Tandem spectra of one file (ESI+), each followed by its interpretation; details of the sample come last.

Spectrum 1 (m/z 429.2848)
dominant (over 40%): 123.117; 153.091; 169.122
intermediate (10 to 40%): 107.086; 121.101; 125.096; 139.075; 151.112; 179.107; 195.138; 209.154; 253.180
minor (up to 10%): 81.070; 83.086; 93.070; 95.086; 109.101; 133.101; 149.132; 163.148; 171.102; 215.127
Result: C23H41O7+; most likely C23H40O7 as [M+H]+. No structure assigned. Estimated probability 0.86. Observed at 531 s.
Peak assignments: 81.070 = C6H9+ | 83.086 = C6H11+ | 93.070 = C7H9+ | 95.086 = C7H11+ | 107.086 = C8H11+ | 109.101 = C8H13+ | 121.101 = C9H13+ | 123.117 = C9H15+ | 125.096 = C8H13O+ | 133.101 = C10H13+ | 139.075 = C8H11O2+ | 149.132 = C11H17+ | 151.112 = C10H15O+ | 153.091 = C9H13O2+ | 163.148 = C12H19+ | 169.122 = C10H17O2+ | 171.102 = C9H15O3+ | 179.107 = C11H15O2+ | 195.138 = C12H19O2+ | 209.154 = C13H21O2+ | 215.127 = C11H19O4+ | 253.180 = C15H25O3+ (loss of C8H16O4)

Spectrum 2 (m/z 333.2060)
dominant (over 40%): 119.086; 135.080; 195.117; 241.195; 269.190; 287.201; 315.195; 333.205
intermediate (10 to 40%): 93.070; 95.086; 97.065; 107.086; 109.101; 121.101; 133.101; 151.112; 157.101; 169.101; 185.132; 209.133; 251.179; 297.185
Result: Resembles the [M+H]+ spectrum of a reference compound (C=CC1(C)CC(O)C2(CCC3C(C)(C(=O)O)CCCC3(C)C2=O)C1, m/z 335.2217); the precursor differs by -H2. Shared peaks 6, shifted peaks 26. Likely C20H28O4, observed as [M+H]+. Treat the relationship as a lead only. Observed at 553 s.
Peak assignments: 107.086 = C8H11+ | 109.101 = C8H13+ | 119.086 = C9H11+ | 121.101 = C9H13+ | 133.101 = C10H13+ | 135.080 = C9H11O+ (loss of C11H18O3) | 151.112 = C10H15O+ (loss of C10H14O3) | 157.101 = C12H13+ (loss of C8H16O4) | 169.101 = C13H13+ (loss of C7H16O4) | 185.132 = C14H17+ (loss of C6H12O4) | 241.195 = C18H25+ (loss of C2H4O4) | 251.179 = C19H23+ (loss of CH6O4) | 269.190 = C19H25O+ (loss of CH2O2 + H2O) | 287.201 = C19H27O2+ (loss of CH2O2) | 297.185 = C20H25O2+ (loss of 2 H2O) | 315.195 = C20H27O3+ (loss of H2O) | 333.205 = C20H29O4+ (precursor)

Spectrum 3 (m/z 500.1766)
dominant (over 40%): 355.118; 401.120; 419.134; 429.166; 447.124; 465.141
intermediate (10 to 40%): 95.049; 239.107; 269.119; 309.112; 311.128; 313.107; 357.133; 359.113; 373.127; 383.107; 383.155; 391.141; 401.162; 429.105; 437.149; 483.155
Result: Ion formula C22H30NO12+; adduct and structure open. Estimated probability 0.90. Observed at 213 s.
Peak assignments: 95.049 = C6H7O+ | 239.107 = C16H15O2+ | 309.112 = C19H17O4+ (loss of C3H13NO8) | 311.128 = C19H19O4+ (loss of C3H11NO8) | 355.118 = C20H19O6+ (loss of C2H11NO6) | 357.133 = C20H21O6+ (loss of C2H9NO6) | 359.113 = C19H19O7+ (loss of C3H11NO5) | 383.107 = C13H21NO12+• | 419.134 = C21H23O9+ (loss of CH7NO3) | 465.141 = C22H25O11+ (loss of H2O + NH3)

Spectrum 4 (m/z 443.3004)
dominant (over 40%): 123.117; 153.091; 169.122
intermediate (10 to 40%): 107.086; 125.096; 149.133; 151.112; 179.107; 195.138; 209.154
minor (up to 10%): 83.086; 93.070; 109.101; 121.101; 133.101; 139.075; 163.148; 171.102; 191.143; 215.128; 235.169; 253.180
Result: C24H43O7+; most likely C24H42O7 as [M+H]+. No structure assigned. Estimated probability 0.85. Observed at 563 s.
Peak assignments: 83.086 = C6H11+ | 93.070 = C7H9+ | 107.086 = C8H11+ | 109.101 = C8H13+ | 121.101 = C9H13+ | 123.117 = C9H15+ | 125.096 = C8H13O+ | 133.101 = C10H13+ | 139.075 = C8H11O2+ | 149.133 = C11H17+ | 151.112 = C10H15O+ | 153.091 = C9H13O2+ | 163.148 = C12H19+ | 169.122 = C10H17O2+ | 171.102 = C9H15O3+ | 179.107 = C11H15O2+ | 191.143 = C13H19O+ | 195.138 = C12H19O2+ | 209.154 = C13H21O2+ | 215.128 = C11H19O4+ | 235.169 = C15H23O2+ | 253.180 = C15H25O3+ (loss of C9H18O4)

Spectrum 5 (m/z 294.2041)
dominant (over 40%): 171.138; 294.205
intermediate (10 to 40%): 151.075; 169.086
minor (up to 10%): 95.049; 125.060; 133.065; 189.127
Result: C15H29NNaO3+; most likely C15H29NO3 as [M+Na]+. No structure assigned. Another ion of the same compound would help confirm this. Estimated probability 0.91. Observed at 533 s.
Peak assignments: 125.060 = C7H9O2+ (loss of C8H20NNaO) | 151.075 = C9H11O2+ (loss of C6H18NNaO) | 169.086 = C9H13O3+ (loss of C6H16NNa) | 171.138 = C10H19O2+ (loss of C5H10NNaO) | 294.205 = C15H29NNaO3+ (precursor)

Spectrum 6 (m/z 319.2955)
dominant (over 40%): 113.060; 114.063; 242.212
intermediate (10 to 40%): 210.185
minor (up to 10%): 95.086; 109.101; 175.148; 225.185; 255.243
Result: Ion formula C17H39N2O3+; adduct and structure open. Another ion of the same compound would help confirm this. Estimated probability 0.94. Observed at 566 s.
Peak assignments: 95.086 = C7H11+ | 113.060 = C6H9O2+ | 242.212 = C14H28NO2+ (loss of C3H11NO) | 255.243 = C15H31N2O+ (loss of C2H8O2)

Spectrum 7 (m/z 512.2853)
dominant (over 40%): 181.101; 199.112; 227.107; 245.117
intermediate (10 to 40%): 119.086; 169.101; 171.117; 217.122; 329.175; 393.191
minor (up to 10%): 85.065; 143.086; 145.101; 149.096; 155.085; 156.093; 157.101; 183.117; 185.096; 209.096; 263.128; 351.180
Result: C26H42NO9+; most likely C26H38O9 as [M+NH4]+. No structure assigned. Estimated probability 1.00. Observed at 600 s.
Peak assignments: 85.065 = C5H9O+ | 119.086 = C9H11+ | 143.086 = C11H11+ | 145.101 = C11H13+ | 157.101 = C12H13+ | 169.101 = C13H13+ | 171.117 = C13H15+ | 181.101 = C14H13+ | 183.117 = C14H15+ | 185.096 = C13H13O+ | 199.112 = C14H15O+ | 209.096 = C15H13O+ | 217.122 = C14H17O2+ | 227.107 = C15H15O2+ | 245.117 = C15H17O3+ | 263.128 = C15H19O4+ | 351.180 = C19H27O6+ (loss of C7H15NO3) | 393.191 = C21H29O7+ (loss of C5H13NO2)

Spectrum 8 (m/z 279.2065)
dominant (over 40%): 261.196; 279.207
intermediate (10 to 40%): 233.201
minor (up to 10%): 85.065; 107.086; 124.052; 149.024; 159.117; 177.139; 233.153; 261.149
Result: C16H27N2O2+; most likely C16H26N2O2 as [M+H]+. No structure assigned. Estimated probability 0.85. Observed at 436 s.
Peak assignments: 233.201 = C15H25N2+ (loss of CH2O2) | 261.196 = C16H25N2O+ (loss of H2O) | 279.207 = C16H27N2O2+ (precursor)

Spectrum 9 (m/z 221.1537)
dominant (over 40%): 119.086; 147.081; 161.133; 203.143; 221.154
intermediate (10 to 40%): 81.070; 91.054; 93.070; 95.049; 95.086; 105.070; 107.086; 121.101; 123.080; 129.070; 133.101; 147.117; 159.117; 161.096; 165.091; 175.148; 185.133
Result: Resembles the [M+H-H2O]+ spectrum of Walleminone (C=C1CC(O)C(O)C(C)C(=O)CC2C1CC2(C)C, m/z 235.1693); the precursor differs by -CH2. (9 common, 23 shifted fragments) Ion formula C14H21O2+. The formula is firmer than the structure. Observed at 618 s.
Peak assignments: 81.070 = C6H9+ (loss of C8H12O2) | 91.054 = C7H7+ (loss of C7H14O2) | 93.070 = C7H9+ (loss of C7H12O2) | 95.049 = C6H7O+ (loss of C8H14O) | 95.086 = C7H11+ (loss of C7H10O2) | 105.070 = C8H9+ (loss of C6H12O2) | 107.086 = C8H11+ (loss of C6H10O2) | 119.086 = C9H11+ (loss of C5H10O2) | 121.101 = C9H13+ (loss of C5H8O2) | 123.080 = C8H11O+ (loss of C6H10O) | 133.101 = C10H13+ (loss of C4H8O2) | 147.081 = C10H11O+ (loss of C4H10O) | 147.117 = C11H15+ (loss of C3H6O2) | 159.117 = C12H15+ (loss of C2H6O2) | 161.096 = C11H13O+ (loss of C3H8O) | 161.133 = C12H17+ (loss of C2H4O2) | 165.091 = C10H13O2+ (loss of C4H8) | 175.148 = C13H19+ (loss of CH2O2) | 185.133 = C14H17+ (loss of 2 H2O) | 203.143 = C14H19O+ (loss of H2O) | 221.154 = C14H21O2+ (precursor)

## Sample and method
Source given for the study: environmental samples
Mass spectrometer: Q Exactive
Preparation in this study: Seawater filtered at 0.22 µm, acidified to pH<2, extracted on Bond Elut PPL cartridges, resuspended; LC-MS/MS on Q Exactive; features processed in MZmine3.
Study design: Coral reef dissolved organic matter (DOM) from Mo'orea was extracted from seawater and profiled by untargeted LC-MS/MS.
Method: Q Exactive LC-MS/MS, PPL extract
Material: seawater DOM (PPL extract)
Setting: coral reef, Mo'orea
Title: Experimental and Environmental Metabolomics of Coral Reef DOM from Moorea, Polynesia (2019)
